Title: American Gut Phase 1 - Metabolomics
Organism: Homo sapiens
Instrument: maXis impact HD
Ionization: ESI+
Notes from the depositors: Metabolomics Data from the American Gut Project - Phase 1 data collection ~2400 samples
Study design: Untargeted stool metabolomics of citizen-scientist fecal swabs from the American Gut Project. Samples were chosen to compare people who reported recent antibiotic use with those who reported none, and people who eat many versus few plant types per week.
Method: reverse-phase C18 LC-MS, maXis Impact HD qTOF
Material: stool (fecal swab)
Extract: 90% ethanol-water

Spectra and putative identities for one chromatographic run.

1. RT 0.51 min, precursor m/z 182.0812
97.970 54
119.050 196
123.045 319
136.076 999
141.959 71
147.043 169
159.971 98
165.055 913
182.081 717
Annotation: Level 2: Tyrosine | C9H11NO3 | [M+H]+ | NC(Cc1ccc(O)cc1)C(=O)O. (Organic acids and derivatives > Carboxylic acids and derivatives).
Peak assignments: 119.050: C8H7O+; 123.045: C7H7O2+; 136.076: C8H10NO+; 147.043: C9H7O2+; 165.055: C9H9O3+; 182.081: C9H12NO3+ (precursor)

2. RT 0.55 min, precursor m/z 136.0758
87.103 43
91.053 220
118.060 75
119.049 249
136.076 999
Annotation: The ion is C8H10NO+. Possibly formed in the source. (p = 1.00).
Peak assignments: 91.053: C7H7+; 119.049: C8H7O+; 136.076: C8H10NO+ (precursor)

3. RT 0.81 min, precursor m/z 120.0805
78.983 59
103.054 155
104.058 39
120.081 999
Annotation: The ion is C8H10N+. (p = 0.91).
Peak assignments: 103.054: C8H7+; 120.081: C8H10N+ (precursor)

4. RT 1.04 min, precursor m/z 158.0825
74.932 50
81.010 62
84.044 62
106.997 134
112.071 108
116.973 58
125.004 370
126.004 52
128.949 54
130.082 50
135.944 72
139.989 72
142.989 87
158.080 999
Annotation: No confident match or formula.

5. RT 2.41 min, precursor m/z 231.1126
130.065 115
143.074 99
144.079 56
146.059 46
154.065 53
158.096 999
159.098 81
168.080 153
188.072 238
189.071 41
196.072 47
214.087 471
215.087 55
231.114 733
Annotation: Level 2: Tetrahydroharman-3-carboxylic acid | C13H14N2O2 | [M+H]+ | CC1NC(C(=O)O)Cc2c1[nH]c1ccccc21. Belongs to Alkaloids and derivatives / Harmala alkaloids.
Peak assignments: 130.065: C9H8N+ indolylmethyl (quinolinium); 154.065: C11H8N+; 158.096: C11H12N+; 168.080: C12H10N+; 214.087: C13H12NO2+; 231.114: C13H15N2O2+ (precursor)

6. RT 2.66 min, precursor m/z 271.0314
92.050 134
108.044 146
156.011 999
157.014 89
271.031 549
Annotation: C9H10N4O2S2, seen as [M+H]+. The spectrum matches sulfamethizole, Cc1nnc(NS(=O)(=O)c2ccc(N)cc2)s1 (MSI level 2). Class: Benzenoids / Benzene and substituted derivatives.
Peak assignments: 92.050: C6H6N+ from *c1ccc(N)cc1; 108.044: C6H6NO+; 156.011: C6H6NO2S+ from *S(=O)(=O)c1ccc(N)cc1; 271.031: C9H11N4O2S2+ (precursor)

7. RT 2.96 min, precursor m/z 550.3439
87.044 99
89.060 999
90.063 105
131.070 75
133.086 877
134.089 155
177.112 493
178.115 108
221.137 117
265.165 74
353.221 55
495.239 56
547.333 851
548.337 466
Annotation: C23H52NO13+; most likely C23H48O13 as [M+NH4]+. No structure assigned. Likely class: Organooxygen compounds. (p = 0.99).
Ranked candidates for C23H48O13 [M+NH4]+: OCCOCCOCCOCCOCCOCCOCCOCCOCCOCCOCCOCO (in silico), p=6%; OCCOCCOCCOCCOCCOCCOCCOCCOCCOCCOCC(O)CO (in silico), p=5%; other, p=89%
Peak assignments: 87.044: C4H7O2+; 89.060: C4H9O2+; 131.070: C6H11O3+; 133.086: C6H13O3+; 177.112: C8H17O4+; 221.137: C10H21O5+; 265.165: C12H25O6+

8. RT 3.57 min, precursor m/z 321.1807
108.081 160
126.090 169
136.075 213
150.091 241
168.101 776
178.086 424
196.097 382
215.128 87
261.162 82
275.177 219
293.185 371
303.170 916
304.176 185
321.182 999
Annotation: C17H25N2O4+; most likely C17H24N2O4 as [M+H]+. No structure assigned. (p = 0.89).
Peak assignments: 108.081: C7H10N+; 126.090: C7H12NO+; 136.075: C8H10NO+; 150.091: C9H12NO+; 168.101: C9H14NO2+; 178.086: C10H12NO2+; 196.097: C10H14NO3+; 215.128: C11H19O4+; 275.177: C16H23N2O2+; 293.185: C16H25N2O3+; 303.170: C17H23N2O3+; 321.182: C17H25N2O4+ (precursor)
